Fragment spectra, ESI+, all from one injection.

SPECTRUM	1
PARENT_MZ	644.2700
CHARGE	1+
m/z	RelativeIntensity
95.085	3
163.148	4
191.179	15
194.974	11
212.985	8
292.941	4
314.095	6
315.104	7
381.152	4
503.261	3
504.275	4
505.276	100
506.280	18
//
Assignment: Unknown. tR 280 s.

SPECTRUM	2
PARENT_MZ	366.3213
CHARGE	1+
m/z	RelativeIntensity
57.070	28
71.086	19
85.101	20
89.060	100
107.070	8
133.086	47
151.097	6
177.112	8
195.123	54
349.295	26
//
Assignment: Ion C19H44NO5+, likely [M+NH4]+ of C19H40O5; structure open. tR 281 s.
Peak formulas, by exact mass: m/z 349.295 C19H41O5+ loss of NH3; m/z 195.123 C8H19O5+; m/z 151.097 C6H15O4+; m/z 107.070 C4H11O3+; m/z 85.101 C6H13+; m/z 71.086 C5H11+; m/z 57.070 C4H9+
Structure candidates for C19H40O5 [M+NH4]+, most likely first: 2-[2-[2-(2-undecoxyethoxy)ethoxy]ethoxy]ethanol, CCCCCCCCCCCOCCOCCOCCOCCO, p=0.50; 2-[2-[2-[2-(9-methyldecoxy)ethoxy]ethoxy]ethoxy]ethanol, CC(C)CCCCCCCCOCCOCCOCCOCCO, p=0.04; something else, p=0.46

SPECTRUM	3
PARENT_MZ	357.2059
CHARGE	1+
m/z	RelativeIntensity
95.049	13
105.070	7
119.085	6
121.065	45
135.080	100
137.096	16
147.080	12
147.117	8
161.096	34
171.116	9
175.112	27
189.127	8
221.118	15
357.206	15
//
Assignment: The ion is C22H29O4+. tR 290 s.
Peak formulas, by exact mass: m/z 357.206 C22H29O4+ (precursor); m/z 221.118 C13H17O3+; m/z 189.127 C13H17O+; m/z 175.112 C12H15O+; m/z 171.116 C13H15+; m/z 161.096 C11H13O+; m/z 147.117 C11H15+; m/z 147.080 C10H11O+; m/z 137.096 C9H13O+; m/z 135.080 C9H11O+; m/z 121.065 C8H9O+; m/z 119.085 C9H11+; m/z 105.070 C8H9+; m/z 95.049 C6H7O+

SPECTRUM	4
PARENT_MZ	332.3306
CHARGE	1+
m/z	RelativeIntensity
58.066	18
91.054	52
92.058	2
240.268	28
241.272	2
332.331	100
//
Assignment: The ion is C23H42N+. Likely class: Benzene and substituted derivatives. tR 290 s.
Peak formulas, by exact mass: m/z 332.331 C23H42N+ (precursor); m/z 240.268 C16H34N+ loss of C7H8; m/z 91.054 C7H7+; m/z 58.066 C3H8N+

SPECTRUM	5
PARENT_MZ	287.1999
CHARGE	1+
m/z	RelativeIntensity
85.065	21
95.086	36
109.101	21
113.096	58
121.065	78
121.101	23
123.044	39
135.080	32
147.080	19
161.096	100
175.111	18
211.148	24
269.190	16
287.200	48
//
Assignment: The ion is C19H27O2+. Possibly formed in the source. tR 291 s.
Peak formulas, by exact mass: m/z 287.200 C19H27O2+ (precursor); m/z 269.190 C19H25O+ loss of H2O; m/z 211.148 C16H19+ loss of C3H8O2; m/z 175.111 C12H15O+; m/z 161.096 C11H13O+; m/z 147.080 C10H11O+; m/z 135.080 C9H11O+; m/z 123.044 C7H7O2+; m/z 121.101 C9H13+; m/z 121.065 C8H9O+; m/z 113.096 C7H13O+; m/z 109.101 C8H13+; m/z 95.086 C7H11+; m/z 85.065 C5H9O+

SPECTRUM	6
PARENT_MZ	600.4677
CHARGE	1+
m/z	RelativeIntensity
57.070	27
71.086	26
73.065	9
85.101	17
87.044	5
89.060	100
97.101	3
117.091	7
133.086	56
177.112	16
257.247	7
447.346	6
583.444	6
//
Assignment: [M+NH4]+, C30H62O10, CCCCCCCCCCCCOCCOCCOCCOCCOCCOCCOCCOCCOCCO, Polidocanol [level 2] The spectrum does not place double bonds or branches. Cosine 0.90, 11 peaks. tR 294 s.
Peak formulas, by exact mass: m/z 257.247 C16H33O2+; m/z 177.112 C8H17O4+; m/z 133.086 C6H13O3+; m/z 117.091 C6H13O2+; m/z 89.060 C4H9O2+; m/z 85.101 C6H13+; m/z 73.065 C4H9O+; m/z 71.086 C5H11+; m/z 57.070 C4H9+

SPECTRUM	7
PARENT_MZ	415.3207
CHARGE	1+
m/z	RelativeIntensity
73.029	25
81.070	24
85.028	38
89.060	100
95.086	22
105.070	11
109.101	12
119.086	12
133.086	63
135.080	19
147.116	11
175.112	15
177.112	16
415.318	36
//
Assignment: The ion is C27H43O3+. Likely class: Steroids and steroid derivatives. tR 295 s.
Peak formulas, by exact mass: m/z 415.318 C27H43O3+ (precursor); m/z 175.112 C12H15O+; m/z 147.116 C11H15+; m/z 135.080 C9H11O+; m/z 119.086 C9H11+; m/z 109.101 C8H13+; m/z 105.070 C8H9+; m/z 95.086 C7H11+; m/z 85.028 C4H5O2+; m/z 81.070 C6H9+; m/z 73.029 C3H5O2+

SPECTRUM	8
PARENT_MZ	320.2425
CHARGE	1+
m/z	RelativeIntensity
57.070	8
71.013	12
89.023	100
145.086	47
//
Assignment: The ion is C16H34NO5+. tR 299 s.
Peak formulas, by exact mass: m/z 145.086 C7H13O3+; m/z 89.023 C3H5O3+; m/z 71.013 C3H3O2+; m/z 57.070 C4H9+

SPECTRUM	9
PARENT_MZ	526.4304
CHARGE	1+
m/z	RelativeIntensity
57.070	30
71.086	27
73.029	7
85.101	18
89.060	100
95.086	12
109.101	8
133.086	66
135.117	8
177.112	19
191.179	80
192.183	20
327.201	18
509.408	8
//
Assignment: Ion C27H60NO8+, likely [M+NH4]+ of C27H56O8; structure open. Likely class: Organooxygen compounds. tR 300 s.
Peak formulas, by exact mass: m/z 327.201 C14H31O8+; m/z 191.179 C14H23+; m/z 135.117 C10H15+; m/z 109.101 C8H13+; m/z 95.086 C7H11+; m/z 85.101 C6H13+; m/z 73.029 C3H5O2+; m/z 71.086 C5H11+; m/z 57.070 C4H9+
Structure candidates for C27H56O8 [M+NH4]+, most likely first: CCCCCCCCCCCCCOCCOCCOCCOCCOCCOCCOCCO, p=0.30; CC(C)CCCCCCCCCCOCCOCCOCCOCCOCCOCCOCCO, p=0.06; something else, p=0.64

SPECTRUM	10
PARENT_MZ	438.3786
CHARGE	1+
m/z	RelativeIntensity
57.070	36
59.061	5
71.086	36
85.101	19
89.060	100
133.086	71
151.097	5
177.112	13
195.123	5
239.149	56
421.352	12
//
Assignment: Ion C23H52NO6+, likely [M+NH4]+ of C23H48O6; structure open. Likely class: Organooxygen compounds. tR 301 s.
Peak formulas, by exact mass: m/z 421.352 C23H49O6+ loss of NH3; m/z 239.149 C10H23O6+; m/z 195.123 C8H19O5+; m/z 151.097 C6H15O4+; m/z 85.101 C6H13+; m/z 71.086 C5H11+; m/z 57.070 C4H9+
Structure candidates for C23H48O6 [M+NH4]+, most likely first: 2-[2-[2-[2-(2-tridecoxyethoxy)ethoxy]ethoxy]ethoxy]ethanol, CCCCCCCCCCCCCOCCOCCOCCOCCOCCO, p=0.30; something else, p=0.70

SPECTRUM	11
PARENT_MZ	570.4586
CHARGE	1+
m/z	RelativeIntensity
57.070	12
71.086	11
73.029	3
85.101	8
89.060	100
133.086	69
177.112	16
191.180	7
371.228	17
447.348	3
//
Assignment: Ion C29H64NO9+, likely [M+NH4]+ of C29H60O9; structure open. Likely class: Organooxygen compounds. tR 304 s.
Peak formulas, by exact mass: m/z 371.228 C16H35O9+; m/z 191.180 C14H23+; m/z 177.112 C8H17O4+; m/z 133.086 C6H13O3+; m/z 89.060 C4H9O2+; m/z 85.101 C6H13+; m/z 71.086 C5H11+; m/z 57.070 C4H9+
Structure candidates for C29H60O9 [M+NH4]+, most likely first: CCCCCCCCCCCC(C)OCCOCCOCCOCCOCCOCCOCCOCCO, p=0.26; CCCCCCCCCCCCCOCCOCCOCCOCCOCCOCCOCCOCCO, p=0.14; CCCCCCCCCCC(CC)OCCOCCOCCOCCOCCOCCOCCOCCO (in silico), p=0.04; CCCCCCC(CCCCCC)OCCOCCOCCOCCOCCOCCOCCOCCO (in silico), p=0.03; something else, p=0.53

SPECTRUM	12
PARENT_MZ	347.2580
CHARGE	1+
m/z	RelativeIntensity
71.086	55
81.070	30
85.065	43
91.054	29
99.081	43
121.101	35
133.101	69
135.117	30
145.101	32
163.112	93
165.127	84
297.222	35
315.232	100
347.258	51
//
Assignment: The ion is C22H35O3+. tR 305 s.
Peak formulas, by exact mass: m/z 347.258 C22H35O3+ (precursor); m/z 315.232 C21H31O2+ loss of CH4O; m/z 297.222 C21H29O+ loss of CH6O2; m/z 165.127 C11H17O+; m/z 163.112 C11H15O+; m/z 145.101 C11H13+; m/z 135.117 C10H15+; m/z 133.101 C10H13+; m/z 121.101 C9H13+; m/z 99.081 C6H11O+; m/z 91.054 C7H7+; m/z 85.065 C5H9O+; m/z 81.070 C6H9+; m/z 71.086 C5H11+

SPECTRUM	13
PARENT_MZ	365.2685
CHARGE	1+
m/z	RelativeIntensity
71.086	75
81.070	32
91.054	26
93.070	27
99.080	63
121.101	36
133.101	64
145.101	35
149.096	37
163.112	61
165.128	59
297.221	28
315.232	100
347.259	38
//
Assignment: The ion is C22H37O4+. tR 306 s.
Peak formulas, by exact mass: m/z 347.259 C22H35O3+ loss of H2O; m/z 315.232 C21H31O2+ loss of CH6O2; m/z 297.221 C21H29O+ loss of CH8O3; m/z 165.128 C11H17O+; m/z 163.112 C11H15O+; m/z 149.096 C10H13O+; m/z 145.101 C11H13+; m/z 133.101 C10H13+; m/z 121.101 C9H13+; m/z 99.080 C6H11O+; m/z 93.070 C7H9+; m/z 91.054 C7H7+; m/z 81.070 C6H9+; m/z 71.086 C5H11+

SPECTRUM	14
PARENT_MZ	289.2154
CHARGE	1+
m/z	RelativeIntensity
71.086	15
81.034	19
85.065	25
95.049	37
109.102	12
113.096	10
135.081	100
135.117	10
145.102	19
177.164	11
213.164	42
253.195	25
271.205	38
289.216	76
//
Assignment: The ion is C19H29O2+. tR 306 s.
Peak formulas, by exact mass: m/z 289.216 C19H29O2+ (precursor); m/z 271.205 C19H27O+ loss of H2O; m/z 253.195 C19H25+ loss of 2 H2O; m/z 213.164 C16H21+ loss of C3H8O2; m/z 177.164 C13H21+; m/z 145.102 C11H13+; m/z 135.117 C10H15+; m/z 135.081 C9H11O+; m/z 113.096 C7H13O+; m/z 109.102 C8H13+; m/z 95.049 C6H7O+; m/z 85.065 C5H9O+; m/z 81.034 C5H5O+; m/z 71.086 C5H11+

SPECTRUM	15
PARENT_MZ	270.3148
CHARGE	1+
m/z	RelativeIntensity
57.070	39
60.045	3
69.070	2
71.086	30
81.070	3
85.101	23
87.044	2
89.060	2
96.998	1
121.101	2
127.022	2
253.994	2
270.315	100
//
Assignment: The ion is C18H40N+. Likely class: Organonitrogen compounds. tR 307 s.
Peak formulas, by exact mass: m/z 270.315 C18H40N+ (precursor); m/z 85.101 C6H13+; m/z 71.086 C5H11+; m/z 69.070 C5H9+; m/z 57.070 C4H9+

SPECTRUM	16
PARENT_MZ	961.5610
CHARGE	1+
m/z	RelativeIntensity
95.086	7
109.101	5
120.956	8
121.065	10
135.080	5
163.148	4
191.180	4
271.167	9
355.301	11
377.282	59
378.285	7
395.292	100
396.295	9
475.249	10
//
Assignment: No confident match or formula. tR 308 s.

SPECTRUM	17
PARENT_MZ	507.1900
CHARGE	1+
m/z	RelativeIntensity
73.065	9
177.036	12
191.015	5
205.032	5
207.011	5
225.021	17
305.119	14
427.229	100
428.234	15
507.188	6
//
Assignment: Not annotated. tR 309 s.

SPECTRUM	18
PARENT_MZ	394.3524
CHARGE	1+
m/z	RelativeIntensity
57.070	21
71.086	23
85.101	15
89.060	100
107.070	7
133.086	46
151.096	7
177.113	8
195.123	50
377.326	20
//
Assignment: Ion C21H48NO5+, likely [M+NH4]+ of C21H44O5; structure open. Likely class: Organooxygen compounds. tR 312 s.
Peak formulas, by exact mass: m/z 377.326 C21H45O5+ loss of NH3; m/z 195.123 C8H19O5+; m/z 151.096 C6H15O4+; m/z 107.070 C4H11O3+; m/z 85.101 C6H13+; m/z 71.086 C5H11+; m/z 57.070 C4H9+
Structure candidates for C21H44O5 [M+NH4]+, most likely first: 2-[2-[2-(2-tridecoxyethoxy)ethoxy]ethoxy]ethanol, CCCCCCCCCCCCCOCCOCCOCCOCCO, p=0.30; 2-[2-[2-[2-(11-methyldodecoxy)ethoxy]ethoxy]ethoxy]ethanol, CC(C)CCCCCCCCCCOCCOCCOCCOCCO, p=0.05; something else, p=0.65

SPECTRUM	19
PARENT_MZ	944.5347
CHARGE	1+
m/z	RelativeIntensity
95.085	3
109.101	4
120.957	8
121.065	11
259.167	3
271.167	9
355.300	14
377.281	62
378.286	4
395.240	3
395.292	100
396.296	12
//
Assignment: Unassigned. tR 315 s.

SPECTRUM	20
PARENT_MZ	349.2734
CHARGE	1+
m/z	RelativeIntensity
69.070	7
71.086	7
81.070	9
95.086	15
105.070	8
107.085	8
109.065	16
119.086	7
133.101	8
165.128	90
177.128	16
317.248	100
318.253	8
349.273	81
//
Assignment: The ion is C22H37O3+. tR 317 s.
Peak formulas, by exact mass: m/z 349.273 C22H37O3+ (precursor); m/z 317.248 C21H33O2+ loss of CH4O; m/z 177.128 C12H17O+; m/z 165.128 C11H17O+; m/z 133.101 C10H13+; m/z 119.086 C9H11+; m/z 109.065 C7H9O+; m/z 107.085 C8H11+; m/z 105.070 C8H9+; m/z 95.086 C7H11+; m/z 81.070 C6H9+; m/z 71.086 C5H11+; m/z 69.070 C5H9+

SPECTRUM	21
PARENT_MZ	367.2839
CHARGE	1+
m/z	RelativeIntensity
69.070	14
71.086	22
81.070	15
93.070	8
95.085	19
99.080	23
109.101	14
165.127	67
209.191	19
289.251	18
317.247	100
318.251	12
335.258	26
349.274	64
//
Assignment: The ion is C22H39O4+. tR 318 s.
Peak formulas, by exact mass: m/z 349.274 C22H37O3+ loss of H2O; m/z 335.258 C21H35O3+ loss of CH4O; m/z 317.247 C21H33O2+ loss of CH6O2; m/z 289.251 C20H33O+ loss of C2H6O3; m/z 209.191 C14H25O+; m/z 165.127 C11H17O+; m/z 109.101 C8H13+; m/z 99.080 C6H11O+; m/z 95.085 C7H11+; m/z 93.070 C7H9+; m/z 81.070 C6H9+; m/z 71.086 C5H11+; m/z 69.070 C5H9+

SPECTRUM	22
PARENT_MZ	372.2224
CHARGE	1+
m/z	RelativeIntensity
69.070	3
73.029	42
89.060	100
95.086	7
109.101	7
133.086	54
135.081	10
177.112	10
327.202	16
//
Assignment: Ion C15H34NO9+, likely [M+NH4]+ of C15H30O9; structure open. Likely class: Carboxylic acids and derivatives. tR 319 s.
Peak formulas, by exact mass: m/z 327.202 C14H31O8+ loss of CH3NO; m/z 177.112 C8H17O4+; m/z 135.081 C9H11O+; m/z 133.086 C6H13O3+; m/z 109.101 C8H13+; m/z 95.086 C7H11+; m/z 89.060 C4H9O2+; m/z 73.029 C3H5O2+
Structure candidates for C15H30O9 [M+NH4]+, most likely first: O=COCCOCCOCCOCCOCCOCCOCCO (in silico), p=0.22; O=C(O)CCOCCOCCOCCOCCOCCOCCO, p=0.05; something else, p=0.73

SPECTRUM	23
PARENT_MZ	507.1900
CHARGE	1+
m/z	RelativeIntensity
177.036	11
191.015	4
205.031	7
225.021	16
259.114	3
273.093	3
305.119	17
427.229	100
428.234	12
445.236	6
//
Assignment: Unassigned. tR 320 s.

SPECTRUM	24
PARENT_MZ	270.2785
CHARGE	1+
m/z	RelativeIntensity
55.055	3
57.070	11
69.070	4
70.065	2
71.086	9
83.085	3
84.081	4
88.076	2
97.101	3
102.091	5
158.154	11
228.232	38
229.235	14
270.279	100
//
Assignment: Ion C17H36NO+, likely [M+H]+ of C17H35NO; structure open. tR 324 s.
Peak formulas, by exact mass: m/z 270.279 C17H36NO+ (precursor); m/z 228.232 C14H30NO+ loss of C3H6; m/z 158.154 C9H20NO+; m/z 102.091 C5H12NO+; m/z 97.101 C7H13+; m/z 88.076 C4H10NO+; m/z 84.081 C5H10N+; m/z 83.085 C6H11+; m/z 71.086 C5H11+; m/z 70.065 C4H8N+; m/z 69.070 C5H9+; m/z 57.070 C4H9+; m/z 55.055 C4H7+

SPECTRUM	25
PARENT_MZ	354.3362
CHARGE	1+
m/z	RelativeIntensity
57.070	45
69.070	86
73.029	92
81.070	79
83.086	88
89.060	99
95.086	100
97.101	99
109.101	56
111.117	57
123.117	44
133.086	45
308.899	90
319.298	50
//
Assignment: The ion is C22H44NO2+. tR 327 s.
Peak formulas, by exact mass: m/z 319.298 C22H39O+ loss of H2O + NH3; m/z 123.117 C9H15+; m/z 111.117 C8H15+; m/z 109.101 C8H13+; m/z 97.101 C7H13+; m/z 95.086 C7H11+; m/z 83.086 C6H11+; m/z 81.070 C6H9+; m/z 73.029 C3H5O2+; m/z 69.070 C5H9+; m/z 57.070 C4H9+

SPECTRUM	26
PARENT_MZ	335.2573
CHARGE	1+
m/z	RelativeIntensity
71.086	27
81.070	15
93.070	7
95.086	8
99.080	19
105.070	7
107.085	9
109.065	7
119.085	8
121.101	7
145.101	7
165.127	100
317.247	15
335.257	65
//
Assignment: Ion C21H35O3+, likely [M+H]+ of C21H34O3; structure open. tR 329 s.
Peak formulas, by exact mass: m/z 335.257 C21H35O3+ (precursor); m/z 317.247 C21H33O2+ loss of H2O; m/z 165.127 C11H17O+; m/z 145.101 C11H13+; m/z 121.101 C9H13+; m/z 119.085 C9H11+; m/z 109.065 C7H9O+; m/z 107.085 C8H11+; m/z 105.070 C8H9+; m/z 99.080 C6H11O+; m/z 95.086 C7H11+; m/z 93.070 C7H9+; m/z 81.070 C6H9+; m/z 71.086 C5H11+

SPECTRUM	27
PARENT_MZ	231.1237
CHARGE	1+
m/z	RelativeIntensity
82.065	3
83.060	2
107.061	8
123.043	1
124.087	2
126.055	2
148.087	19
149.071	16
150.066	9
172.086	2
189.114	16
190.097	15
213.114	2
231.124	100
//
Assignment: The ion is C12H15N4O+. tR 332 s.
Peak formulas, by exact mass: m/z 231.124 C12H15N4O+ (precursor); m/z 213.114 C12H13N4+ loss of H2O; m/z 190.097 C10H12N3O+ loss of C2H3N; m/z 189.114 C10H13N4+ loss of C2H2O; m/z 172.086 C10H10N3+ loss of C2H5NO; m/z 150.066 C7H8N3O+ loss of C5H7N; m/z 149.071 C8H9N2O+ loss of C4H6N2; m/z 148.087 C8H10N3+ loss of C4H5NO; m/z 124.087 C6H10N3+; m/z 107.061 C6H7N2+; m/z 83.060 C4H7N2+; m/z 82.065 C5H8N+

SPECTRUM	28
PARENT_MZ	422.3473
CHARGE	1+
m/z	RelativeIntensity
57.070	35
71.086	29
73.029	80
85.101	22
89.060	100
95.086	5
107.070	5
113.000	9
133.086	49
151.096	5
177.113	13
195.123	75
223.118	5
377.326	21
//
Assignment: Ion C22H48NO6+, likely [M+NH4]+ of C22H44O6; structure open. tR 334 s.
Peak formulas, by exact mass: m/z 377.326 C21H45O5+ loss of CH3NO; m/z 223.118 C9H19O6+; m/z 195.123 C8H19O5+; m/z 151.096 C6H15O4+; m/z 107.070 C4H11O3+; m/z 95.086 C7H11+; m/z 85.101 C6H13+; m/z 73.029 C3H5O2+; m/z 71.086 C5H11+; m/z 57.070 C4H9+
Structure candidates for C22H44O6 [M+NH4]+, most likely first: CCCCCCCCCCCCCOCCOCCOCCOCCOC=O (in silico), p=0.20; something else, p=0.80

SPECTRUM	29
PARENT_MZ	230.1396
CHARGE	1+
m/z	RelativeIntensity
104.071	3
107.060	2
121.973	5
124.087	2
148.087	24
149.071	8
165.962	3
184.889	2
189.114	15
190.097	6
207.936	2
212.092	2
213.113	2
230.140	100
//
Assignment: The ion is C12H16N5+. tR 335 s.
Peak formulas, by exact mass: m/z 230.140 C12H16N5+ (precursor); m/z 213.113 C12H13N4+ loss of NH3; m/z 189.114 C10H13N4+ loss of C2H3N; m/z 148.087 C8H10N3+ loss of C4H6N2; m/z 124.087 C6H10N3+; m/z 107.060 C6H7N2+

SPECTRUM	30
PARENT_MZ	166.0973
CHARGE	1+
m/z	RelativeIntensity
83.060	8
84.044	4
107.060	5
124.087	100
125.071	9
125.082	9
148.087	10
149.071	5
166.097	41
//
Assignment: The ion is C8H12N3O+. tR 336 s.
Peak formulas, by exact mass: m/z 166.097 C8H12N3O+ (precursor); m/z 149.071 C8H9N2O+ loss of NH3; m/z 148.087 C8H10N3+ loss of H2O; m/z 125.071 C6H9N2O+ loss of C2H3N; m/z 124.087 C6H10N3+ loss of C2H2O; m/z 107.060 C6H7N2+ loss of C2H5NO; m/z 84.044 C4H6NO+ loss of C4H6N2; m/z 83.060 C4H7N2+ loss of C4H5NO

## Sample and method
Source given for the study: environmental samples
Acquired on: Q Exactive
Preparation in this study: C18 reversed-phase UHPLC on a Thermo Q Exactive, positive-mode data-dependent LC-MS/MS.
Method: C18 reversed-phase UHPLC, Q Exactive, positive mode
Project: EMP 500 Metabolomics
MassIVE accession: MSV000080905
